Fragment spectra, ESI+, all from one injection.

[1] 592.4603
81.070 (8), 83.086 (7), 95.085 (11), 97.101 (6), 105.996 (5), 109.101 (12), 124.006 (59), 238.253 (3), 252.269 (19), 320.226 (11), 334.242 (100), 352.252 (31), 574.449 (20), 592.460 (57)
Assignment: The ion is C32H66NO6S+. (p = 0.96). tR 17.1 min.

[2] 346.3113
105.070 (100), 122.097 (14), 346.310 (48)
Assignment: Ion C23H40NO+, likely [M+H]+ of C23H39NO; structure open. Likely class: Fatty Acyls. (p = 1.00). tR 17.1 min.

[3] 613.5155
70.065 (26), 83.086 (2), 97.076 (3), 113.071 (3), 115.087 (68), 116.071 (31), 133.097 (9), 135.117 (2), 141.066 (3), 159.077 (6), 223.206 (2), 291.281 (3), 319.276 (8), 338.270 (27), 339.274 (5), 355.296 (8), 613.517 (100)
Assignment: Ion C35H69N2O6+, likely [M+H]+ of C35H68N2O6; structure open. (p = 0.99). tR 18.4 min.
Structure candidates for C35H68N2O6 [M+H]+, most likely first: 0.17 CC(C)CCCCCCCCCC(O)CC(=O)OC(CCCCCCCCCC(C)C)CC(=O)NC(CCCN)C(=O)O (in silico); 0.83 something else

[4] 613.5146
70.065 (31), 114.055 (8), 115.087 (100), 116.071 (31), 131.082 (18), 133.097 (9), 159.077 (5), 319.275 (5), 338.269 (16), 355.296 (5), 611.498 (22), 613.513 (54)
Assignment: Peaks explained: 115.087 C5H11N2O+, 70.065 C4H8N+. Ion C35H69N2O6+, likely [M+H]+ of C35H68N2O6; structure open. (p = 0.97). tR 17.9 min.
Structure candidates for C35H68N2O6 [M+H]+, most likely first: 0.17 CC(C)CCCCCCCCCC(O)CC(=O)OC(CCCCCCCCCC(C)C)CC(=O)NC(CCCN)C(=O)O (in silico); 0.83 something else

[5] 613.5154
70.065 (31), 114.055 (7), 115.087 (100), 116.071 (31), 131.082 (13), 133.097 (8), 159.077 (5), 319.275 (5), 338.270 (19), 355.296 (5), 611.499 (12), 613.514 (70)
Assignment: Assigned ions: 338.270 C20H36NO3+, 133.097 C5H13N2O2+, 131.082 C5H11N2O2+, 116.071 C5H10NO2+, 115.087 C5H11N2O+, 70.065 C4H8N+. Ion C35H69N2O6+, likely [M+H]+ of C35H68N2O6; structure open. (p = 0.98). tR 17.9 min.
Structure candidates for C35H68N2O6 [M+H]+, most likely first: 0.17 CC(C)CCCCCCCCCC(O)CC(=O)OC(CCCCCCCCCC(C)C)CC(=O)NC(CCCN)C(=O)O (in silico); 0.83 something else

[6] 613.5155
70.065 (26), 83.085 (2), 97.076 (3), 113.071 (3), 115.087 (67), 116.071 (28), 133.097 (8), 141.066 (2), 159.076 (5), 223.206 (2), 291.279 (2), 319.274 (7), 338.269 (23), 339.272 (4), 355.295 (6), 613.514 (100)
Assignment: Ion C35H69N2O6+, likely [M+H]+ of C35H68N2O6; structure open. (p = 0.99). tR 18.2 min.
Structure candidates for C35H68N2O6 [M+H]+, most likely first: 0.17 CC(C)CCCCCCCCCC(O)CC(=O)OC(CCCCCCCCCC(C)C)CC(=O)NC(CCCN)C(=O)O (in silico); 0.83 something else

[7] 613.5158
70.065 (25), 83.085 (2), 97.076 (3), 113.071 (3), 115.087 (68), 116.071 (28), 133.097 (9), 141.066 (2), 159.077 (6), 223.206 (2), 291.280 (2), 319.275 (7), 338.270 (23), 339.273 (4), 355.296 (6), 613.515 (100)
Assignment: Ion C35H69N2O6+, likely [M+H]+ of C35H68N2O6; structure open. Likely class: Carboxylic acids and derivatives. (p = 0.99). tR 18.6 min.
Structure candidates for C35H68N2O6 [M+H]+, most likely first: 0.17 CC(C)CCCCCCCCCC(O)CC(=O)OC(CCCCCCCCCC(C)C)CC(=O)NC(CCCN)C(=O)O (in silico); 0.83 something else

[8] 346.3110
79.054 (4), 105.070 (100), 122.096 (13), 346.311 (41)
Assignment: Fragments: 122.096 C8H12N+, 105.070 C8H9+, 79.054 C6H7+. Ion C23H40NO+, likely [M+H]+ of C23H39NO; structure open. Likely class: Fatty Acyls. (p = 1.00). tR 17.3 min.

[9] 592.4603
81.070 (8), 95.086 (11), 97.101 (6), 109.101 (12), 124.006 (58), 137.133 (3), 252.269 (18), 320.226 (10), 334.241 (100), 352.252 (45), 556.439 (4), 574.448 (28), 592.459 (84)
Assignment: Fragments: 334.241 C17H36NO3S+, 124.006 C2H6NO3S+. The ion is C32H66NO6S+. (p = 0.96). tR 17.1 min.

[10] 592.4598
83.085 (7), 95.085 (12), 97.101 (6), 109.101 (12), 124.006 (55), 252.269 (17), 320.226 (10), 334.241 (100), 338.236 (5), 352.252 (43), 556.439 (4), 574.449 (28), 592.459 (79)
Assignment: The ion is C32H66NO6S+. Likely class: Fatty Acyls. (p = 0.96). tR 16.9 min.

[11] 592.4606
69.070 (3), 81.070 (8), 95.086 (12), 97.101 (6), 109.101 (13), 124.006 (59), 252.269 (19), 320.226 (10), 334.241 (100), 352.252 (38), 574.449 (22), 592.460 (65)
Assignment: The ion is C32H66NO6S+. (p = 0.96). tR 17.1 min.

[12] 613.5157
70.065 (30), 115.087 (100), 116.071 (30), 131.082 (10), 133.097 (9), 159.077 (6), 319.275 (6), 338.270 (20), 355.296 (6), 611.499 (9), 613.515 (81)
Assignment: Ion C35H69N2O6+, likely [M+H]+ of C35H68N2O6; structure open. (p = 0.98). tR 17.9 min.
Structure candidates for C35H68N2O6 [M+H]+, most likely first: 0.17 CC(C)CCCCCCCCCC(O)CC(=O)OC(CCCCCCCCCC(C)C)CC(=O)NC(CCCN)C(=O)O (in silico); 0.83 something else

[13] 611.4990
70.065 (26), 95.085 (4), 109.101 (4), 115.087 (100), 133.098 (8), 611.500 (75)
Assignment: Fragment formulas: 133.098 C5H13N2O2+, 115.087 C5H11N2O+, 109.101 C8H13+, 95.085 C7H11+, 70.065 C4H8N+. The ion is C35H67N2O6+. Likely class: Carboxylic acids and derivatives. (p = 0.94). tR 17.6 min.

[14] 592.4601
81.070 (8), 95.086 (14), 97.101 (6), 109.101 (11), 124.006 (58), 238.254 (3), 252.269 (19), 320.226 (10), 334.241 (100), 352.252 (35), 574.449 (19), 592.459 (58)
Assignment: Ion C32H66NO6S+, likely [M+H]+ of C32H65NO6S; structure open. Likely class: Fatty Acyls. (p = 0.94). tR 17.4 min.
Structure candidates for C32H65NO6S [M+H]+, most likely first: 0.23 CC(C)CCCCCCCCCCCC(O)C(CS(=O)(=O)O)NC(=O)C(O)CCCCCCCCCCC(C)C; 0.03 CCCCCCCCCCCCCCC(O)C(CS(=O)(=O)O)NC(=O)C(O)CCCCCCCCCCCCC; 0.74 something else

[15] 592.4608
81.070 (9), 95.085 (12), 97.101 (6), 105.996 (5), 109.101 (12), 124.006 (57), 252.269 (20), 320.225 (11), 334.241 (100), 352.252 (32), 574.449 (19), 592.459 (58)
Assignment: Peaks explained: 352.252 C17H38NO4S+, 334.241 C17H36NO3S+, 124.006 C2H6NO3S+. Ion C32H66NO6S+, likely [M+H]+ of C32H65NO6S; structure open. Likely class: Fatty Acyls. (p = 0.94). tR 17.4 min.
Structure candidates for C32H65NO6S [M+H]+, most likely first: 0.23 CC(C)CCCCCCCCCCCC(O)C(CS(=O)(=O)O)NC(=O)C(O)CCCCCCCCCCC(C)C; 0.03 CCCCCCCCCCCCCCC(O)C(CS(=O)(=O)O)NC(=O)C(O)CCCCCCCCCCCCC; 0.74 something else

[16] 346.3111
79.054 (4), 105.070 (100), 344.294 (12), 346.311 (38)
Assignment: The ion is C23H40NO+. (p = 1.00). tR 17.3 min.

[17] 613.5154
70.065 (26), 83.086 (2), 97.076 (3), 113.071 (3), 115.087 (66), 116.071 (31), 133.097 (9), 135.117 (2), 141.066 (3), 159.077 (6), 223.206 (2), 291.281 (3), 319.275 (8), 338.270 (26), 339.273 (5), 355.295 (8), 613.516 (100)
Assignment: Ion C35H69N2O6+, likely [M+H]+ of C35H68N2O6; structure open. (p = 0.99). tR 18.4 min.
Structure candidates for C35H68N2O6 [M+H]+, most likely first: 0.17 CC(C)CCCCCCCCCC(O)CC(=O)OC(CCCCCCCCCC(C)C)CC(=O)NC(CCCN)C(=O)O (in silico); 0.83 something else

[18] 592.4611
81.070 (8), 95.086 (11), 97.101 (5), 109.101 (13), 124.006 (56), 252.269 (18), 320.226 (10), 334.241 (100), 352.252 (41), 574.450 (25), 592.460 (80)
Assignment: Ion C32H66NO6S+, likely [M+H]+ of C32H65NO6S; structure open. (p = 0.95). tR 17.3 min.
Structure candidates for C32H65NO6S [M+H]+, most likely first: 0.23 CC(C)CCCCCCCCCCCC(O)C(CS(=O)(=O)O)NC(=O)C(O)CCCCCCCCCCC(C)C; 0.03 CCCCCCCCCCCCCCC(O)C(CS(=O)(=O)O)NC(=O)C(O)CCCCCCCCCCCCC; 0.74 something else

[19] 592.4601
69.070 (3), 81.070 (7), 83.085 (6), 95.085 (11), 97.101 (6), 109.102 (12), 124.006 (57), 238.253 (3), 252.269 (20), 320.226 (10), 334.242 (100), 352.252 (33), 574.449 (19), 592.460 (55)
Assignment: The ion is C32H66NO6S+. Likely class: Fatty Acyls. (p = 0.96). tR 16.9 min.

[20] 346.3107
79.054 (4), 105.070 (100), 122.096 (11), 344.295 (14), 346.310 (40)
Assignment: Main product ions: 122.096 C8H12N+, 105.070 C8H9+. Ion C23H40NO+, likely [M+H]+ of C23H39NO; structure open. (p = 0.99). tR 17.3 min.

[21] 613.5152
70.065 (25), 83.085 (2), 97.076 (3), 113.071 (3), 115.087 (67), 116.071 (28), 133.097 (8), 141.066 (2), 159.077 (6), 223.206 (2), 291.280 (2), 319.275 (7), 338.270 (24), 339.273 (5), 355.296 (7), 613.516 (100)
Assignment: Ion C35H69N2O6+, likely [M+H]+ of C35H68N2O6; structure open. (p = 0.95). tR 18.2 min.
Structure candidates for C35H68N2O6 [M+H]+, most likely first: 0.13 CC(C)CCCCCCCCCC(O)CC(=O)OC(CCCCCCCCCC(C)C)CC(=O)NC(CCCN)C(=O)O (in silico); 0.87 something else

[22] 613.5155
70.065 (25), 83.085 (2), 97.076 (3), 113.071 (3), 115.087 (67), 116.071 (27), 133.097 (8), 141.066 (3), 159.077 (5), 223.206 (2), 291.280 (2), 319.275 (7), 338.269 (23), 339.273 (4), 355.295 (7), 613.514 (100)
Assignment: Ion C35H69N2O6+, likely [M+H]+ of C35H68N2O6; structure open. (p = 0.99). tR 18.1 min.
Structure candidates for C35H68N2O6 [M+H]+, most likely first: 0.17 CC(C)CCCCCCCCCC(O)CC(=O)OC(CCCCCCCCCC(C)C)CC(=O)NC(CCCN)C(=O)O (in silico); 0.83 something else

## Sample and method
Sample origin: Tenacibaculum
Mass spectrometer: impact II
Strain: Cn-5-34
Extract: Wet
Medium: agar
Project: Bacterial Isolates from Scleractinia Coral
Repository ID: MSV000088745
